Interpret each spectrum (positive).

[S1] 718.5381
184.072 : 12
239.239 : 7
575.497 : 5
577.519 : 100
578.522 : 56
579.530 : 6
The ion is C39H77NO8P+. Confidence 1.00. Eluted at 461 s.
Assigned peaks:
579.530: C37H71O4+
578.522: C33H73NO4P+
577.519: C37H69O4+

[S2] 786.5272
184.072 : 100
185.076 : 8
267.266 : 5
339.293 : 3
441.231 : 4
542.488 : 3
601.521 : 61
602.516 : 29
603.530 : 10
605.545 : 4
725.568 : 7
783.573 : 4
Lipid: PS 36:3 (C42H76NO10P, [M+H]+). Only the total of carbons and double bonds is known. Eluted at 498 s.
Assigned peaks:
603.530: C39H71O4+
267.266: C18H35O+

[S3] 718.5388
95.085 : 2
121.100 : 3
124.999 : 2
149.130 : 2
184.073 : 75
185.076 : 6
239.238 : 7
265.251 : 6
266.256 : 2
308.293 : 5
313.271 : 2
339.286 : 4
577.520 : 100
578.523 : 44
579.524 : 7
The ion is C39H77NO8P+. Confidence 1.00. Eluted at 523 s.
Assigned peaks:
308.293: C20H38NO+
265.251: C18H33O+

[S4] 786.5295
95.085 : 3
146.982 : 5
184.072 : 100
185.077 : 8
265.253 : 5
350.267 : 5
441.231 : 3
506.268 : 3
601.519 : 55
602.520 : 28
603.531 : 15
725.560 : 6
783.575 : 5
[M+H]+ of PS 36:3, C42H76NO10P. Confidence 0.97. Eluted at 496 s.
Assigned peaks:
603.531: C39H71O4+
601.519: C39H69O4+
350.267: C21H36NO3+
265.253: C18H33O+

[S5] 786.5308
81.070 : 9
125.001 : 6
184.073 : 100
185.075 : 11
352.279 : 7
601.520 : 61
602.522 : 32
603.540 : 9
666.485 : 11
Fragments are those of a phosphatidylserine. Mass fits PS 36:3, C42H76NO10P, as [M+H]+. Only the total of carbons and double bonds is known. Eluted at 479 s.
Assigned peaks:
666.485: C38H69NO6P+
602.522: C39H70O4+•
81.070: C6H9+

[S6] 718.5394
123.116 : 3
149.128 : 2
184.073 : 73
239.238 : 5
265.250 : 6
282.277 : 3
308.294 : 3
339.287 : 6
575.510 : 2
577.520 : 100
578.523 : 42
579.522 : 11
The ion is C39H77NO8P+. Class: Glycerophospholipids. Confidence 1.00. Eluted at 524 s.
Assigned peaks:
339.287: C21H39O3+

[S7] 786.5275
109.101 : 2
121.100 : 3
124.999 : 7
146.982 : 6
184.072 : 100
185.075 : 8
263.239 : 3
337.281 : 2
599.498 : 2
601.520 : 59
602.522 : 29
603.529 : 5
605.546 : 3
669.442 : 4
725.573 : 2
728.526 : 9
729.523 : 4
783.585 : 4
[M+H]+ of PS 36:3, C42H76NO10P. Confidence 0.96. Eluted at 525 s.
Assigned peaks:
124.999: C2H6O4P+

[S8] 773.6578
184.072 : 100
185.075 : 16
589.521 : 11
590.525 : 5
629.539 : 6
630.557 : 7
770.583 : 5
Fragments are those of a sphingomyelin. Mass fits SM 39:1;O2, C44H89N2O6P, as [M+H]+. Sum composition; the individual chains are not resolved. Eluted at 526 s.
Assigned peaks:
630.557: C37H77NO4P+

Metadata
Instrument: maXis
Run type: blank
Method: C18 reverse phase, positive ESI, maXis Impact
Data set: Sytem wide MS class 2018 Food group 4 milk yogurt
Keywords: yogurt, milk, food, GFOP
MassIVE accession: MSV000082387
